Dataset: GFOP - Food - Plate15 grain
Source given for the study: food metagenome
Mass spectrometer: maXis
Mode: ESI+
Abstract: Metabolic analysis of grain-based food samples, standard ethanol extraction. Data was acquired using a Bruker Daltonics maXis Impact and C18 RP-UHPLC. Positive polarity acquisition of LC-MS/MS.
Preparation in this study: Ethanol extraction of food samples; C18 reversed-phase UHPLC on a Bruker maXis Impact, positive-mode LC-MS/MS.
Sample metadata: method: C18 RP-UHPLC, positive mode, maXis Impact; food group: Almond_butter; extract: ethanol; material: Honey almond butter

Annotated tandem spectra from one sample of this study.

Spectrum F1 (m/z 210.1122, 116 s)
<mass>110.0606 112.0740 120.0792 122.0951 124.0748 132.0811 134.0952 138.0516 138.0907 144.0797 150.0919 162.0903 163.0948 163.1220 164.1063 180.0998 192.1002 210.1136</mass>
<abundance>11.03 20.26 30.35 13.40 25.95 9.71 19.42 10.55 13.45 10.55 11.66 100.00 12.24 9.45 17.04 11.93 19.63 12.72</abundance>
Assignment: Ion formula C11H16NO3+; adduct and structure open.
Annotated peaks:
110.0606 C6H8NO+
112.0740 C6H10NO+ (C5H6O2 lost)
120.0792 C8H10N+ (C3H6O3 lost)
122.0951 C8H12N+ (C3H4O3 lost)
124.0748 C7H10NO+ (C4H6O2 lost)
132.0811 C9H10N+ (C2H6O3 lost)
134.0952 C9H12N+ (C2H4O3 lost)
138.0907 C8H12NO+ (C3H4O2 lost)
144.0797 C10H10N+ (CH6O3 lost)
150.0919 C9H12NO+ (C2H4O2 lost)
162.0903 C10H12NO+ (CH4O2 lost)
164.1063 C10H14NO+ (CH2O2 lost)
180.0998 C10H14NO2+ (CH2O lost)
192.1002 C11H14NO2+ (H2O lost)
210.1136 C11H16NO3+ precursor

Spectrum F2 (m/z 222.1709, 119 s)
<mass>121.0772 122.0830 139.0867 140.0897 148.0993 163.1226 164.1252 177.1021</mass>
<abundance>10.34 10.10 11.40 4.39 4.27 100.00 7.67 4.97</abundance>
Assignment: Ion C11H20N5+, likely [M+H]+ of C11H19N5; structure open.
Annotated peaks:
163.1226 C10H15N2+ (CH5N3 lost)

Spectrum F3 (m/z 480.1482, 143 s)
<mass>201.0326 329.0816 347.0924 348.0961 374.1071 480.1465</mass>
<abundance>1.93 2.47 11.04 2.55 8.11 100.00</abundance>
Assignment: [M+Na]+, C20H27NO11, N#CC(OC1OC(COC2OC(CO)C(O)C(O)C2O)C(O)C(O)C1O)c1ccccc1, amygdalin [level 2] A positional isomer or stereoisomer could give the same spectrum.
Annotated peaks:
329.0816 C12H18NaO9+
347.0924 C12H20NaO10+
480.1465 C20H27NNaO11+ precursor
